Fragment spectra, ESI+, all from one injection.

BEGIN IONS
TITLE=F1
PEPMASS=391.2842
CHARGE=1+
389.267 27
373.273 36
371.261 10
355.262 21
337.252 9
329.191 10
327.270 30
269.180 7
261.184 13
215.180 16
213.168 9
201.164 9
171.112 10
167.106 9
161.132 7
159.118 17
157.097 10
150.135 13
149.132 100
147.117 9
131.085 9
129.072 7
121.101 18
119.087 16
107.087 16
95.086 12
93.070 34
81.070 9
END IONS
The ion is C24H39O4+. tR 208 s.

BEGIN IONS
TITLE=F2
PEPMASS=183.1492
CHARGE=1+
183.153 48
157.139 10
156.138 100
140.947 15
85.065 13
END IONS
Likely formula C10H18N2O ([M+H]+, ion C10H19N2O+). tR 213 s.

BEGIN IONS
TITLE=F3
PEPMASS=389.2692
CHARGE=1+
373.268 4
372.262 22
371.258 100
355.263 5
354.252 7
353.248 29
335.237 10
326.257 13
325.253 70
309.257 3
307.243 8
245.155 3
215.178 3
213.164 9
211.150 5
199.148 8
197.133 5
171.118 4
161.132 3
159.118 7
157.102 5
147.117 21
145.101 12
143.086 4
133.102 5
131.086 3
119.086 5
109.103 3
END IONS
The ion is C24H37O4+. tR 214 s.

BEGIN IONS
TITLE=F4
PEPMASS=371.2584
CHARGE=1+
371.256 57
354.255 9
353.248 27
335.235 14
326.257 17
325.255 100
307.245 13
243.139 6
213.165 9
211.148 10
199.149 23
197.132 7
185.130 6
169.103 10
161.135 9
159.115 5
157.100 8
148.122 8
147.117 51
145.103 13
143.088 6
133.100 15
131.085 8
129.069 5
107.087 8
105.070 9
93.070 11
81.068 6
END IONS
The ion is C24H35O3+. Class: Steroids and steroid derivatives. May be an in-source fragment of F3. tR 214 s.

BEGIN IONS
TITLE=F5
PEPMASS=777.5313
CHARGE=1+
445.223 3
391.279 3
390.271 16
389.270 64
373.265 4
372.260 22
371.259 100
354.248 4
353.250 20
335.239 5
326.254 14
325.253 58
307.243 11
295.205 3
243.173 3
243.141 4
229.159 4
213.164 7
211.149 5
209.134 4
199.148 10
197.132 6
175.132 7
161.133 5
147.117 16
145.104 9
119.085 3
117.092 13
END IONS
The ion is C48H73O8+. tR 216 s.

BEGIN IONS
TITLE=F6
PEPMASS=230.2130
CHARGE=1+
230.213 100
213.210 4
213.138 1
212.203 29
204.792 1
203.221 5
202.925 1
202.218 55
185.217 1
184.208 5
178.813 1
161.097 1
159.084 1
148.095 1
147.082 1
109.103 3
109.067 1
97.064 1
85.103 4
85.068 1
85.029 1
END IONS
Likely formula C13H27NO2 ([M+H]+, ion C13H28NO2+). tR 220 s.

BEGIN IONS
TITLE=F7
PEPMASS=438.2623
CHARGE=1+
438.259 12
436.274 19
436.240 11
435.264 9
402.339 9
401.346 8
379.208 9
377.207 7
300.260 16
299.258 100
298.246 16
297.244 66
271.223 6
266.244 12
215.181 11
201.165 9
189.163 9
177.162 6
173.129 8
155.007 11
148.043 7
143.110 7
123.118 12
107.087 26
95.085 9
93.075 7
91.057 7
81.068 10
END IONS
Lipid: LPE 15:1 (C20H40NO7P, [M+H]+). tR 227 s.

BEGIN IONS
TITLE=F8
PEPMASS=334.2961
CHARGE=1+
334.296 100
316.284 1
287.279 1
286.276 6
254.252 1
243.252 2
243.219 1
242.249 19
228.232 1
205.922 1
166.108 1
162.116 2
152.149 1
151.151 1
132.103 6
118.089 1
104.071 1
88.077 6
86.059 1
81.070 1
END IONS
The ion is C18H40NO4+. tR 229 s.

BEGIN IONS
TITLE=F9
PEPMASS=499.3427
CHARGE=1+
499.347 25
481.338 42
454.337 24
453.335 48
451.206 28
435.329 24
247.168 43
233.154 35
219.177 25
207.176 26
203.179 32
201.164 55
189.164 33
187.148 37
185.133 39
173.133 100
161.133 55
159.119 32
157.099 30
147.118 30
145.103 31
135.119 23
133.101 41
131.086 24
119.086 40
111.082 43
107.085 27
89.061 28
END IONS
Likely formula C31H46O5 ([M+H]+, ion C31H47O5+). tR 231 s.

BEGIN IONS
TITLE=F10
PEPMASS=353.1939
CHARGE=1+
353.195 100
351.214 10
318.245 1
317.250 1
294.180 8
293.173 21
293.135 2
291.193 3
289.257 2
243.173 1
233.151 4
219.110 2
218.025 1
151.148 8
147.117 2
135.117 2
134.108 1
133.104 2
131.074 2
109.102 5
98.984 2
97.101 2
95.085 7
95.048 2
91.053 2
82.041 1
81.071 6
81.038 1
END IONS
Likely formula C17H30O6 ([M+Na]+, ion C17H30NaO6+). tR 231 s.
Possible structures for C17H30O6 [M+Na]+ (probability): 0.11 (3,7-diacetyloxy-2,8-dimethylnonan-5-yl) acetate, CC(=O)OC(CC(OC(C)=O)C(C)C)CC(OC(C)=O)C(C)C | 0.11 2,2-bis(acetyloxymethyl)nonyl acetate, CCCCCCCC(COC(C)=O)(COC(C)=O)COC(C)=O | 0.78 none of these

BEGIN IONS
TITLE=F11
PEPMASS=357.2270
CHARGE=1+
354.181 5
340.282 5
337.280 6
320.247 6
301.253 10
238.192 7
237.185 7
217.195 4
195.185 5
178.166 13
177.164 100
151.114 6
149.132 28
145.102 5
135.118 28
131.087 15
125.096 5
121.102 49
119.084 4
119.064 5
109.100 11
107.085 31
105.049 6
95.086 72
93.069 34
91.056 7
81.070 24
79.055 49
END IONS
Likely formula C19H32O6 ([M+H]+, ion C19H33O6+). tR 234 s.

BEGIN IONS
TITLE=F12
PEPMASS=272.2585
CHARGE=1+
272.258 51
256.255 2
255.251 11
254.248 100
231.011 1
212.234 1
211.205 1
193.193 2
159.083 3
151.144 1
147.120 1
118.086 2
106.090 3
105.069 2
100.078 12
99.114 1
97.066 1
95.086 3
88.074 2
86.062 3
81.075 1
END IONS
The ion is C16H34NO2+. Another ion of the same compound would help confirm this. tR 235 s.

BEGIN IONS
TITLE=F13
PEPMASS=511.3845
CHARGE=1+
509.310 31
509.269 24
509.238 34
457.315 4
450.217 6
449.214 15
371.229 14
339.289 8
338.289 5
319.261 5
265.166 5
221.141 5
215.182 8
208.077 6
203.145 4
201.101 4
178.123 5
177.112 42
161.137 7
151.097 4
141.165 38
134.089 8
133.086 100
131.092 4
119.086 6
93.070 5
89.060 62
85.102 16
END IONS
Likely formula C26H54O9 ([M+H]+, ion C26H55O9+). tR 237 s.
Possible structures for C26H54O9 [M+H]+ (probability): 0.30 CCCCCCCCCCOCCOCCOCCOCCOCCOCCOCCOCCO | 0.04 CC(C)CCCCCCCOCCOCCOCCOCCOCCOCCOCCOCCO | 0.04 CCCCCC(CCC)COCCOCCOCCOCCOCCOCCOCCOCCO | 0.62 none of these

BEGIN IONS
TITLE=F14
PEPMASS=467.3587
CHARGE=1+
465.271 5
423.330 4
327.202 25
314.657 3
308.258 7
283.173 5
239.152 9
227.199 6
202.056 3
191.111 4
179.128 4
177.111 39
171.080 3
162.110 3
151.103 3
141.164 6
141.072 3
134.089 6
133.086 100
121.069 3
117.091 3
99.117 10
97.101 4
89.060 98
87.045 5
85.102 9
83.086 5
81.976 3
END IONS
Likely formula C24H50O8 ([M+H]+, ion C24H51O8+). tR 238 s.
Possible structures for C24H50O8 [M+H]+ (probability): 0.47 CCCCCCCCCCOCCOCCOCCOCCOCCOCCOCCO | 0.53 none of these

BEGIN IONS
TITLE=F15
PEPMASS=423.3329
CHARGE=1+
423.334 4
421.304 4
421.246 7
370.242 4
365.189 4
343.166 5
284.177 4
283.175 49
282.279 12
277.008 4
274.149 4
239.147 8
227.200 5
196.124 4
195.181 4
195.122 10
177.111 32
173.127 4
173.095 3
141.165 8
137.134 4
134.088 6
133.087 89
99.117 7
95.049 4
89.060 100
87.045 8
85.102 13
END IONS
Likely formula C22H46O7 ([M+H]+, ion C22H47O7+). tR 239 s.
Possible structures for C22H46O7 [M+H]+ (probability): 0.60 CCCCCCCCCCOCCOCCOCCOCCOCCOCCO | 0.05 CCCCCC(CCC)COCCOCCOCCOCCOCCOCCO | 0.35 none of these

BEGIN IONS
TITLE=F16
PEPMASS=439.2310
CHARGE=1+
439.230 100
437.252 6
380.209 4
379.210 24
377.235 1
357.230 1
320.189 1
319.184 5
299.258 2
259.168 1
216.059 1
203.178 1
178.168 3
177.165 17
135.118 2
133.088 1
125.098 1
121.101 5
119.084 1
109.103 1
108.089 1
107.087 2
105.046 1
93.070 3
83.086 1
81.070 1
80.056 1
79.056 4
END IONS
Likely formula C21H36O8 ([M+Na]+, ion C21H36NaO8+). Class: Carboxylic acids and derivatives. tR 246 s.

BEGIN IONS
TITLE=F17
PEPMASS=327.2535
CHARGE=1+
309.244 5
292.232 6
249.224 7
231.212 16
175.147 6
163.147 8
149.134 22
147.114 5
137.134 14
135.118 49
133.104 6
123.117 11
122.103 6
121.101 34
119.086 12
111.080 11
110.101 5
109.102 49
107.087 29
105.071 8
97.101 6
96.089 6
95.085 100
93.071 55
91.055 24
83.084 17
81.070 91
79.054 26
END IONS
Likely formula C19H34O4 ([M+H]+, ion C19H35O4+). tR 255 s.
Possible structures for C19H34O4 [M+H]+ (probability): 0.30 Avocadyne Acetate, C#CCCCCCCCCCCCC(O)CC(O)COC(C)=O | 0.05 1,2-dihydroxyheptadec-16-yn-4-yl acetate, C#CCCCCCCCCCCCC(CC(O)CO)OC(C)=O | 0.65 none of these

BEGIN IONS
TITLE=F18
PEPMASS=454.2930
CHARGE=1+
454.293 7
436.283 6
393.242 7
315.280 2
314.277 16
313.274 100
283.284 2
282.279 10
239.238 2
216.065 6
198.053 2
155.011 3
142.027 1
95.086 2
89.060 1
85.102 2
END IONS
lysophosphatidylethanolamine; LPE 16:0; C21H44NO7P; [M+H]+. tR 256 s.

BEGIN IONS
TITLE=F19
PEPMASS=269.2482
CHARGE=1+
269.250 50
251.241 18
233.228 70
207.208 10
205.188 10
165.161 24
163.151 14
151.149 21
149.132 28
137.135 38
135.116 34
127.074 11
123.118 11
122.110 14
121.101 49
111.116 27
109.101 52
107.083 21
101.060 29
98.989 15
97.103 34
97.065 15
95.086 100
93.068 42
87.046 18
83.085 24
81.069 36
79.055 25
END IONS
The ion is C17H33O2+. tR 257 s.

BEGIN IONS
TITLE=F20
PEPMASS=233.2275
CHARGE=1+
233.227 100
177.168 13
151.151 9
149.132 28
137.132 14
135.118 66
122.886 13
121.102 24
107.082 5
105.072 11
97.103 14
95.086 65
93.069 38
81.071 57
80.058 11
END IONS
The ion is C17H29+. tR 257 s.
Possible structures for C17H30O [M+H-H2O]+ (probability): 0.07 heptadeca-7,9,12-trien-6-ol, CCCCC=CCC=CC=CC(O)CCCCC | 0.04 C=CCCCCCC(O)C=CC=CCCCCC (in silico) | 0.89 none of these

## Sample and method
Sample origin: Homo sapiens
MS platform: maXis
Preparation in this study: Fecal extracts analysed by untargeted LC-MS/MS on a Bruker maXis qTOF mass spectrometer.
Material: feces
Method: maXis qTOF LC-MS/MS
Plant types per week: fewer than 5
Data set: Feature-Based Molecular Networking Workshop - American Gut subset with metadata for plant consumption
Tags: AMG, workshop, feature-based molecular networking
